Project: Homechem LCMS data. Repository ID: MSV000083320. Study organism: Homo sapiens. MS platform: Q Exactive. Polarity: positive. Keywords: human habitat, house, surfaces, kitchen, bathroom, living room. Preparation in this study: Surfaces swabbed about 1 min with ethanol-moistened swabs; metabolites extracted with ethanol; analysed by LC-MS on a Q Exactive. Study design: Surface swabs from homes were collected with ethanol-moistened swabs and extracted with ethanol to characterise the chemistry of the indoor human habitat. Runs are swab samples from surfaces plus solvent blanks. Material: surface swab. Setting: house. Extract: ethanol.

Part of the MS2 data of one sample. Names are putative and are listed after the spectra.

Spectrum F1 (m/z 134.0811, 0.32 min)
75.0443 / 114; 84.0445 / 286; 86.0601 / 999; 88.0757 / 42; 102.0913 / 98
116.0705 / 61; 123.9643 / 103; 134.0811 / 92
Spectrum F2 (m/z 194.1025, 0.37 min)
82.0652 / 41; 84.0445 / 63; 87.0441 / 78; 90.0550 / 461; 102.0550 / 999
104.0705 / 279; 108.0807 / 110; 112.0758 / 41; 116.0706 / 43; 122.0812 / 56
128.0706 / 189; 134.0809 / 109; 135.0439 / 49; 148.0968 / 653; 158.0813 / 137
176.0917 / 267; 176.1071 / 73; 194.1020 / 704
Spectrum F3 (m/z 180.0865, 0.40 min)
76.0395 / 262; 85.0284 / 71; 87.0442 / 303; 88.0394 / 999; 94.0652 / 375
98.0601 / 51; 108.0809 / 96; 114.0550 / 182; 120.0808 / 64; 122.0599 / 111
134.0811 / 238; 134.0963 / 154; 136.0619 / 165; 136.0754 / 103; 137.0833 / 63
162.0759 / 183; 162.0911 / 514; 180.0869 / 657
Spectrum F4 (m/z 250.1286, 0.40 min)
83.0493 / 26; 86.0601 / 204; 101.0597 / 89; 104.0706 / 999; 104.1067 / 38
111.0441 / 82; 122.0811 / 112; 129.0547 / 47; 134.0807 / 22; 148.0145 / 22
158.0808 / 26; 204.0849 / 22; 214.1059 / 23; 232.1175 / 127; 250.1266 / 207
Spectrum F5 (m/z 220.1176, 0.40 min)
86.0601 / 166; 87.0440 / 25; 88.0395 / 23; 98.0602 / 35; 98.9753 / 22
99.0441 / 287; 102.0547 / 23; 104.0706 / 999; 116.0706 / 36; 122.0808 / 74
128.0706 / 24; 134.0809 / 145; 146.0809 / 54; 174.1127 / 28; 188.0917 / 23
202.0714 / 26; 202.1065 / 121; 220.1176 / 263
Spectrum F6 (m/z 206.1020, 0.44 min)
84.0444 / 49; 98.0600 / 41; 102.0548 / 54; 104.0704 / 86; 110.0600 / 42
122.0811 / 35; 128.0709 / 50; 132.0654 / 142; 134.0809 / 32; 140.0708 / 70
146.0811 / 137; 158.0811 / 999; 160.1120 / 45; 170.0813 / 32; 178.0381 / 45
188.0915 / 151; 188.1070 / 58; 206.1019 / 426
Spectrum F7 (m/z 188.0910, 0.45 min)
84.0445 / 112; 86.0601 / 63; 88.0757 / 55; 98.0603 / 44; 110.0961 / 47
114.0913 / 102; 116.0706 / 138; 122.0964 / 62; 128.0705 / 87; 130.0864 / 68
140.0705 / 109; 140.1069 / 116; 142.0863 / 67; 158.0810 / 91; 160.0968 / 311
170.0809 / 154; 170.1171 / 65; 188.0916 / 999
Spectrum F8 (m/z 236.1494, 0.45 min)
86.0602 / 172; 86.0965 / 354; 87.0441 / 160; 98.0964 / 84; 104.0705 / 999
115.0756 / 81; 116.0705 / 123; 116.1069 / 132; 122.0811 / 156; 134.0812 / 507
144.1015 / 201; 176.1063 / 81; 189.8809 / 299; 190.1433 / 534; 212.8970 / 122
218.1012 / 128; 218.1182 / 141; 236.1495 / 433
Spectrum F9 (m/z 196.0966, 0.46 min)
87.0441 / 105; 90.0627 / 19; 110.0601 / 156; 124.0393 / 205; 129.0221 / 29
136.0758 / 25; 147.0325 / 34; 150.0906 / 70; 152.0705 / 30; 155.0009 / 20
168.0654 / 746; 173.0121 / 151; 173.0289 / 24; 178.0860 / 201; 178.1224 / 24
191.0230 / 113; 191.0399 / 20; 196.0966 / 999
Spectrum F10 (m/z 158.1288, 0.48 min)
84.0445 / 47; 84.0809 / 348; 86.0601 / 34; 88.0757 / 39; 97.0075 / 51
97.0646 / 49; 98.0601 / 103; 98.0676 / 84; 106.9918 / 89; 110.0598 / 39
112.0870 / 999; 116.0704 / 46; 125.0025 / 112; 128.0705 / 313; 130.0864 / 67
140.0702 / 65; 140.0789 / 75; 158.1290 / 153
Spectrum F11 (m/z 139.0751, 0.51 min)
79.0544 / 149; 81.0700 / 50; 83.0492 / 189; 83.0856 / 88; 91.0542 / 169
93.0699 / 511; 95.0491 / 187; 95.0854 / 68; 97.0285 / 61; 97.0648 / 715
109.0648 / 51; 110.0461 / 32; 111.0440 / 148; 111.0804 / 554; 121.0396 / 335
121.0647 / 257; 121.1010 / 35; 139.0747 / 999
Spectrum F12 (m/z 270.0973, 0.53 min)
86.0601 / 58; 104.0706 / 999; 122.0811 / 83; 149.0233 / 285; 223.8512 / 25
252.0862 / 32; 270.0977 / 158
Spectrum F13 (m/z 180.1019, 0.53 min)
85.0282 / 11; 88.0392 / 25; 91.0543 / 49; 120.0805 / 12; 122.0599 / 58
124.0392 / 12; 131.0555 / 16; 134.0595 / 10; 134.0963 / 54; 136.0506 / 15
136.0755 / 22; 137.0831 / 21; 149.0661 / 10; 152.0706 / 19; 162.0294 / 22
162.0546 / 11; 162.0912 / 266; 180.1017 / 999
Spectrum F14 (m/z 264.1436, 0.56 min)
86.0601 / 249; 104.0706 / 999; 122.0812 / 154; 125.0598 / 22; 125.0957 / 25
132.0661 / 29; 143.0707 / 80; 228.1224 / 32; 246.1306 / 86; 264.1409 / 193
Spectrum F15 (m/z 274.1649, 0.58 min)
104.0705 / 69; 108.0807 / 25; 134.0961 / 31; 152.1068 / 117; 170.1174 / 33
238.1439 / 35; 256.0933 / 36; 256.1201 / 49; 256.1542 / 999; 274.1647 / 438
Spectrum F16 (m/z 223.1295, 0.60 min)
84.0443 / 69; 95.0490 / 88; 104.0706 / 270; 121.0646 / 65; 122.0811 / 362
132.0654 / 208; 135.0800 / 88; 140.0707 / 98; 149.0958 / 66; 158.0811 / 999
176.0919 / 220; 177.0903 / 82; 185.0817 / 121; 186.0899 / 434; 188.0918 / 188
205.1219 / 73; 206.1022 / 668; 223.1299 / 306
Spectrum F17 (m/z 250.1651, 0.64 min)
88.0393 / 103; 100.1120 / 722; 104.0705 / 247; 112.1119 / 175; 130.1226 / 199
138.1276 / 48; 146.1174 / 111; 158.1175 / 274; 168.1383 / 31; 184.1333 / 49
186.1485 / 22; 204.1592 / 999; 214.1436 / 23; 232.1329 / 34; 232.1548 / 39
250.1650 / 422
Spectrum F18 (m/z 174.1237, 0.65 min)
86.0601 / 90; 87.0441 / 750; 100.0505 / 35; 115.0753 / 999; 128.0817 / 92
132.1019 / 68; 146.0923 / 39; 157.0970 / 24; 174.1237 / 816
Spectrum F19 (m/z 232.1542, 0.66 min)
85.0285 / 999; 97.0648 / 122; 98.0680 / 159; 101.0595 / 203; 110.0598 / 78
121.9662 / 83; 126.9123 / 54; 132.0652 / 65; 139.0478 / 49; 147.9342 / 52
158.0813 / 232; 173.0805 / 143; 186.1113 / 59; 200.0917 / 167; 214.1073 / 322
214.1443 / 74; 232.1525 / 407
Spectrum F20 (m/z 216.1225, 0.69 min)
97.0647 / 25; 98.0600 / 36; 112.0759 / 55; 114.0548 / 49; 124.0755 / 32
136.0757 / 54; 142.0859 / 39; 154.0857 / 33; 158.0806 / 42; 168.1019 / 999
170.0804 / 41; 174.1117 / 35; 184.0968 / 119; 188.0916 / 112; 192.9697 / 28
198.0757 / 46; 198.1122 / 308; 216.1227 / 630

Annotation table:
F1 (134.0811): C5H12NO3+; most likely C5H11NO3 as [M+H]+. No structure assigned.
Annotated peaks: 134.0811 = C5H12NO3+ precursor; 116.0705 = C5H10NO2+ (loss of H2O); 88.0757 = C4H10NO+ (loss of CH2O2); 86.0601 = C4H8NO+ (loss of CH4O2); 84.0445 = C4H6NO+ (loss of CH6O2); 75.0443 = C3H7O2+ (loss of C2H5NO)
F2 (194.1025): C7H16NO5+; most likely C7H15NO5 as [M+H]+. No structure assigned.
Annotated peaks: 194.1020 = C7H16NO5+ precursor; 176.0917 = C7H14NO4+ (loss of H2O); 158.0813 = C7H12NO3+ (loss of 2 H2O); 148.0968 = C6H14NO3+ (loss of CH2O2); 134.0809 = C5H12NO3+ (loss of C2H4O2); 128.0706 = C6H10NO2+ (loss of CH6O3); 122.0812 = C4H12NO3+ (loss of C3H4O2); 116.0706 = C5H10NO2+ (loss of C2H6O3); 112.0758 = C6H10NO+ (loss of CH6O4); 104.0705 = C4H10NO2+ (loss of C3H6O3); 102.0550 = C4H8NO2+ (loss of C3H8O3); 90.0550 = C3H8NO2+; 87.0441 = C4H7O2+; 84.0445 = C4H6NO+; 82.0652 = C5H8N+
F3 (180.0865): C6H14NO5+; most likely C6H13NO5 as [M+H]+. No structure assigned.
Annotated peaks: 180.0869 = C6H14NO5+ precursor; 162.0759 = C6H12NO4+ (loss of H2O); 134.0811 = C5H12NO3+ (loss of CH2O2); 114.0550 = C5H8NO2+ (loss of CH6O3); 98.0601 = C5H8NO+ (loss of CH6O4); 88.0394 = C3H6NO2+ (loss of C3H8O3); 87.0442 = C4H7O2+ (loss of C2H7NO3); 85.0284 = C4H5O2+ (loss of C2H9NO3); 76.0395 = C2H6NO2+
Candidates for C6H13NO5 [M+H]+, with the chance of each: 0.24 Tricine, O=C(O)CNC(CO)(CO)CO; 0.12 2-(2,3,4-trihydroxybutylamino)acetic acid, O=C(O)CNCC(O)C(O)CO; 0.64 other
F4 (250.1286): C10H20NO6+; most likely C10H19NO6 as [M+H]+. No structure assigned.
Annotated peaks: 250.1266 = C10H20NO6+ precursor; 232.1175 = C10H18NO5+ (loss of H2O); 129.0547 = C6H9O3+; 122.0811 = C4H12NO3+; 111.0441 = C6H7O2+; 104.0706 = C4H10NO2+; 101.0597 = C5H9O2+; 86.0601 = C4H8NO+
F5 (220.1176): C9H18NO5+; most likely C9H17NO5 as [M+H]+. No structure assigned.
Annotated peaks: 220.1176 = C9H18NO5+ precursor; 202.1065 = C9H16NO4+ (loss of H2O); 146.0809 = C6H12NO3+ (loss of C3H6O2); 134.0809 = C5H12NO3+ (loss of C4H6O2); 122.0808 = C4H12NO3+ (loss of C5H6O2); 104.0706 = C4H10NO2+; 99.0441 = C5H7O2+; 86.0601 = C4H8NO+
Candidates for C9H17NO5 [M+H]+, with the chance of each: 0.15 CC(=CCNC(CO)(CO)CO)C(=O)O; 0.13 CC(=O)CCC(=O)NC(CO)(CO)CO; 0.72 other
F6 (206.1020): The ion is C8H16NO5+.
Annotated peaks: 206.1019 = C8H16NO5+ precursor; 188.0915 = C8H14NO4+ (loss of H2O); 158.0811 = C7H12NO3+ (loss of CH4O2); 146.0811 = C6H12NO3+ (loss of C2H4O2); 140.0708 = C7H10NO2+ (loss of CH6O3); 132.0654 = C5H10NO3+ (loss of C3H6O2); 128.0709 = C6H10NO2+ (loss of C2H6O3); 110.0600 = C6H8NO+ (loss of C2H8O4); 104.0704 = C4H10NO2+; 102.0548 = C4H8NO2+; 98.0600 = C5H8NO+; 84.0444 = C4H6NO+
F7 (188.0910): Best ion formula, uncertain: C8H14NO4+. May be an in-source fragment of F6.
Annotated peaks: 188.0916 = C8H14NO4+ precursor; 170.0809 = C8H12NO3+ (loss of H2O); 160.0968 = C7H14NO3+ (loss of CO); 158.0810 = C7H12NO3+ (loss of CH2O); 142.0863 = C7H12NO2+ (loss of CH2O2); 140.0705 = C7H10NO2+ (loss of CH4O2); 130.0864 = C6H12NO2+ (loss of C2H2O2); 128.0705 = C6H10NO2+ (loss of C2H4O2); 116.0706 = C5H10NO2+ (loss of C3H4O2); 114.0913 = C6H12NO+ (loss of C2H2O3); 110.0961 = C7H12N+ (loss of CH2O4); 98.0603 = C5H8NO+ (loss of C3H6O3); 88.0757 = C4H10NO+; 86.0601 = C4H8NO+; 84.0445 = C4H6NO+
F8 (236.1494): C10H22NO5+; most likely C10H21NO5 as [M+H]+. No structure assigned. Likely class: Carboxylic acids and derivatives.
Annotated peaks: 236.1495 = C10H22NO5+ precursor; 190.1433 = C9H20NO3+ (loss of CH2O2); 144.1015 = C7H14NO2+ (loss of C3H8O3); 134.0812 = C5H12NO3+; 122.0811 = C4H12NO3+; 116.1069 = C6H14NO+; 116.0705 = C5H10NO2+; 115.0756 = C6H11O2+; 104.0705 = C4H10NO2+; 98.0964 = C6H12N+; 87.0441 = C4H7O2+; 86.0965 = C5H12N+; 86.0602 = C4H8NO+
Candidates for C10H21NO5 [M+H]+, with the chance of each: 0.19 CC(C)CC(NCC(O)C(O)CO)C(=O)O; 0.16 CCC(C)C(NCC(O)C(O)CO)C(=O)O; 0.65 other
F9 (196.0966): The ion is C10H14NO3+.
Annotated peaks: 196.0966 = C10H14NO3+ precursor; 178.0860 = C10H12NO2+ (loss of H2O); 168.0654 = C8H10NO3+ (loss of C2H4); 152.0705 = C8H10NO2+ (loss of C2H4O); 150.0906 = C9H12NO+ (loss of CH2O2); 124.0393 = C6H6NO2+ (loss of C4H8O); 110.0601 = C6H8NO+ (loss of C4H6O2); 87.0441 = C4H7O2+
F10 (158.1288): The ion is C7H16N3O+.
Annotated peaks: 158.1290 = C7H16N3O+ precursor; 112.0870 = C5H10N3+ (loss of C2H6O); 98.0601 = C5H8NO+ (loss of C2H8N2); 97.0646 = C6H9O+ (loss of CH7N3); 84.0809 = C5H10N+ (loss of C2H6N2O); 84.0445 = C4H6NO+ (loss of C3H10N2)
F11 (139.0751): The ion is C8H11O2+.
Annotated peaks: 139.0747 = C8H11O2+ precursor; 121.0647 = C8H9O+ (loss of H2O); 111.0804 = C7H11O+ (loss of CO); 111.0440 = C6H7O2+ (loss of C2H4); 109.0648 = C7H9O+ (loss of CH2O); 97.0648 = C6H9O+ (loss of C2H2O); 97.0285 = C5H5O2+ (loss of C3H6); 95.0854 = C7H11+ (loss of CO2); 95.0491 = C6H7O+ (loss of C2H4O); 93.0699 = C7H9+ (loss of CH2O2); 91.0542 = C7H7+ (loss of CH4O2); 83.0856 = C6H11+ (loss of C2O2); 83.0492 = C5H7O+ (loss of C3H4O); 81.0700 = C6H9+ (loss of C2H2O2); 79.0544 = C6H7+ (loss of C2H4O2)
F12 (270.0973): C12H16NO6+; most likely C12H15NO6 as [M+H]+. No structure assigned.
Annotated peaks: 270.0977 = C12H16NO6+ precursor; 149.0233 = C8H5O3+; 122.0811 = C4H12NO3+; 104.0706 = C4H10NO2+; 86.0601 = C4H8NO+
F13 (180.1019): C10H14NO2+; most likely C10H13NO2 as [M+H]+. No structure assigned.
Annotated peaks: 180.1017 = C10H14NO2+ precursor; 162.0912 = C10H12NO+ (loss of H2O); 152.0706 = C8H10NO2+ (loss of C2H4); 136.0755 = C8H10NO+ (loss of C2H4O); 134.0963 = C9H12N+ (loss of CH2O2); 124.0392 = C6H6NO2+ (loss of C4H8); 122.0599 = C7H8NO+ (loss of C3H6O); 120.0805 = C8H10N+ (loss of C2H4O2); 91.0543 = C7H7+ (loss of C3H7NO2); 88.0392 = C3H6NO2+ (loss of C7H8); 85.0282 = C4H5O2+ (loss of C6H9N)
F14 (264.1436): C11H22NO6+; most likely C11H21NO6 as [M+H]+. No structure assigned.
Annotated peaks: 264.1409 = C11H22NO6+ precursor; 143.0707 = C7H11O3+; 122.0812 = C4H12NO3+; 104.0706 = C4H10NO2+; 86.0601 = C4H8NO+
F15 (274.1649): C13H24NO5+; most likely C13H23NO5 as [M+H]+. No structure assigned.
Annotated peaks: 274.1647 = C13H24NO5+ precursor; 256.1542 = C13H22NO4+ (loss of H2O); 152.1068 = C9H14NO+; 104.0705 = C4H10NO2+
F16 (223.1295): C8H19N2O5+; most likely C8H18N2O5 as [M+H]+. No structure assigned.
Annotated peaks: 223.1299 = C8H19N2O5+ precursor; 206.1022 = C8H16NO5+ (loss of NH3); 188.0918 = C8H14NO4+ (loss of H2O + NH3); 176.0919 = C7H14NO4+ (loss of CH5NO); 158.0811 = C7H12NO3+ (loss of CH7NO2); 140.0707 = C7H10NO2+ (loss of CH9NO3); 132.0654 = C5H10NO3+ (loss of C3H9NO2); 122.0811 = C4H12NO3+; 104.0706 = C4H10NO2+; 95.0490 = C6H7O+; 84.0443 = C4H6NO+
F17 (250.1651): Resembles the [M+H]+ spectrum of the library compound (CC(C)CC(NCC(O)C(O)CO)C(=O)O, m/z 236.1492); the precursor differs by +CH2. Likely C11H23NO5, observed as [M+H]+. Treat the relationship as a lead only.
Annotated peaks: 250.1650 = C11H24NO5+ precursor; 232.1548 = C11H22NO4+ (loss of H2O); 214.1436 = C11H20NO3+ (loss of 2 H2O); 204.1592 = C10H22NO3+ (loss of CH2O2); 186.1485 = C10H20NO2+ (loss of CH2O2 + H2O); 168.1383 = C10H18NO+ (loss of CH6O4); 158.1175 = C8H16NO2+ (loss of C3H8O3); 146.1174 = C7H16NO2+; 112.1119 = C7H14N+; 104.0705 = C4H10NO2+; 100.1120 = C6H14N+; 88.0393 = C3H6NO2+
F18 (174.1237): C7H16N3O2+; most likely C7H15N3O2 as [M+H]+. No structure assigned. Likely class: Carboxylic acids and derivatives.
Annotated peaks: 174.1237 = C7H16N3O2+ precursor; 132.1019 = C6H14NO2+ (loss of CH2N2); 128.0817 = C5H10N3O+ (loss of C2H6O); 115.0753 = C6H11O2+ (loss of CH5N3); 87.0441 = C4H7O2+ (loss of C3H9N3); 86.0601 = C4H8NO+ (loss of C3H8N2O)
Candidates for C7H15N3O2 [M+H]+, with the chance of each: 0.17 ethyl 4-(diaminomethylideneamino)butanoate, CCOC(=O)CCCNC(=N)N (in silico); 0.83 other
F19 (232.1542): The ion is C11H22NO4+.
Annotated peaks: 232.1525 = C11H22NO4+ precursor; 214.1443 = C11H20NO3+ (loss of H2O); 173.0805 = C8H13O4+ (loss of C3H9N); 158.0813 = C7H12NO3+ (loss of C4H10O); 132.0652 = C5H10NO3+; 110.0598 = C6H8NO+; 101.0595 = C5H9O2+; 97.0648 = C6H9O+; 85.0285 = C4H5O2+
F20 (216.1225): The ion is C10H18NO4+.
Annotated peaks: 216.1227 = C10H18NO4+ precursor; 198.1122 = C10H16NO3+ (loss of H2O); 188.0916 = C8H14NO4+ (loss of C2H4); 184.0968 = C9H14NO3+ (loss of CH4O); 170.0804 = C8H12NO3+ (loss of C2H6O); 168.1019 = C9H14NO2+ (loss of CH4O2); 158.0806 = C7H12NO3+ (loss of C3H6O); 136.0757 = C8H10NO+ (loss of C2H8O3); 114.0548 = C5H8NO2+; 112.0759 = C6H10NO+
